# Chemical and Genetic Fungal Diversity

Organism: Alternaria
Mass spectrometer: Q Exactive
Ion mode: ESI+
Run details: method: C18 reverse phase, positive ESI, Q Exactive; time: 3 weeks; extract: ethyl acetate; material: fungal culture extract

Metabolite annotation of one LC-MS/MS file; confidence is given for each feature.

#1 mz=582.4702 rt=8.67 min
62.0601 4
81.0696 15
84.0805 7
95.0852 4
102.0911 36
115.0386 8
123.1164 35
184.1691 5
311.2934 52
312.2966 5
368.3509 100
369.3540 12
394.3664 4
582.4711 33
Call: The ion is C34H64NO6+.
Fragment ions: 582.4711 C34H64NO6+ precursor; 394.3664 C25H48NO2+; 368.3509 C23H46NO2+; 311.2934 C20H39O2+; 184.1691 C11H22NO+; 123.1164 C9H15+; 115.0386 C5H7O3+; 102.0911 C5H12NO+; 84.0805 C5H10N+; 81.0696 C6H9+; 62.0601 C2H8NO+

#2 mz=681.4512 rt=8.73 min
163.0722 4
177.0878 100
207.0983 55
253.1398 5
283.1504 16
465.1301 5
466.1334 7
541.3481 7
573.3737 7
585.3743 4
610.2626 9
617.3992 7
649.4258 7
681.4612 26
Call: No annotation.

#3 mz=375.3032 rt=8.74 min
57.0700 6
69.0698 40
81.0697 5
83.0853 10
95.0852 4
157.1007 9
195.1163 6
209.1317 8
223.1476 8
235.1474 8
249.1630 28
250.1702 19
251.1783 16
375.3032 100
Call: The ion is C28H39+.
Fragment ions: 375.3032 C28H39+ precursor; 251.1783 C19H23+; 250.1702 C19H22+•; 249.1630 C19H21+; 235.1474 C18H19+; 223.1476 C17H19+; 209.1317 C16H17+; 195.1163 C15H15+; 157.1007 C12H13+; 95.0852 C7H11+; 83.0853 C6H11+; 81.0697 C6H9+; 69.0698 C5H9+; 57.0700 C4H9+

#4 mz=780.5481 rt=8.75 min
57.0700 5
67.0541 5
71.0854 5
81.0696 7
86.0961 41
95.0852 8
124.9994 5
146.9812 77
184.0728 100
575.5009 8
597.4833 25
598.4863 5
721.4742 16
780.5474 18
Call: The ion is C42H80NNaO8P+.
Fragment ions: 780.5474 C42H80NNaO8P+ precursor; 721.4742 C39H71NaO8P+ (loss of C3H9N); 146.9812 C2H5NaO4P+; 95.0852 C7H11+; 86.0961 C5H12N+; 81.0696 C6H9+; 71.0854 C5H11+; 67.0541 C5H7+; 57.0700 C4H9+

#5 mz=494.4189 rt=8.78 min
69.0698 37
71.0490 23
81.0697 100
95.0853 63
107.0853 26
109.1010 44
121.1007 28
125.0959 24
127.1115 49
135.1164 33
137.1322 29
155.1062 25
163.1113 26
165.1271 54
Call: Best ion formula, uncertain: C30H56NO4+.
Fragment ions: 165.1271 C11H17O+; 163.1113 C11H15O+; 155.1062 C9H15O2+; 137.1322 C10H17+; 135.1164 C10H15+; 127.1115 C8H15O+; 125.0959 C8H13O+; 109.1010 C8H13+; 107.0853 C8H11+; 95.0853 C7H11+; 81.0697 C6H9+; 71.0490 C4H7O+; 69.0698 C5H9+

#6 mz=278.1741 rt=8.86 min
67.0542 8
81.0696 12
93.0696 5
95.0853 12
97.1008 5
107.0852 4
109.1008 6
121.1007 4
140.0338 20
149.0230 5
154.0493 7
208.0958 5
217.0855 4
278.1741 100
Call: Likely formula C16H23NO3 ([M+H]+, ion C16H24NO3+).
Possible structures for C16H23NO3 [M+H]+ (probability): Cordypyridone B, C=CC1(C)CC(C)CC(C)C1c1c(O)ccn(O)c1=O (18%); CC1CC(C)C2c3c(ccn(O)c3=O)OC(C)C2(C)C1 (8%); Asperpyridone A, COn1ccc2c(c1=O)C1C(C)CC(C)CC1C(C)O2 (4%); Hypocrellutin A, CC1CC(C)C2c3c(ccn(O)c3=O)OC(C)(C1)C2C (4%); Methyl pyridoxatin, C=CC1CC(C)CC(C)C1c1c(O)ccn(OC)c1=O (3%); not listed (63%)
Fragment ions: 278.1741 C16H24NO3+ precursor; 208.0958 C11H14NO3+ (loss of C5H10); 154.0493 C7H8NO3+; 149.0230 C8H5O3+; 140.0338 C6H6NO3+; 109.1008 C8H13+; 107.0852 C8H11+; 97.1008 C7H13+; 95.0853 C7H11+; 93.0696 C7H9+; 81.0696 C6H9+; 67.0542 C5H7+

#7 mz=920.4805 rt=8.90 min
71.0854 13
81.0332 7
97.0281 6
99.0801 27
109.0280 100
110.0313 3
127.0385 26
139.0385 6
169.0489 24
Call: Likely formula C44H70O19 ([M+NH4]+, ion C44H74NO19+).
Fragment ions: 169.0489 C8H9O4+; 139.0385 C7H7O3+; 127.0385 C6H7O3+; 109.0280 C6H5O2+; 99.0801 C6H11O+; 97.0281 C5H5O2+; 81.0332 C5H5O+; 71.0854 C5H11+

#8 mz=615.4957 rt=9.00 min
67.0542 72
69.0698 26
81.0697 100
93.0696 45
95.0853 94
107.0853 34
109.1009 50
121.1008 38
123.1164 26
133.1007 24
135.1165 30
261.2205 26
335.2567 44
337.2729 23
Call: The ion is C39H67O5+.
Fragment ions: 337.2729 C21H37O3+; 335.2567 C21H35O3+; 261.2205 C18H29O+; 135.1165 C10H15+; 133.1007 C10H13+; 123.1164 C9H15+; 109.1009 C8H13+; 107.0853 C8H11+; 95.0853 C7H11+; 93.0696 C7H9+; 81.0697 C6H9+; 69.0698 C5H9+; 67.0542 C5H7+
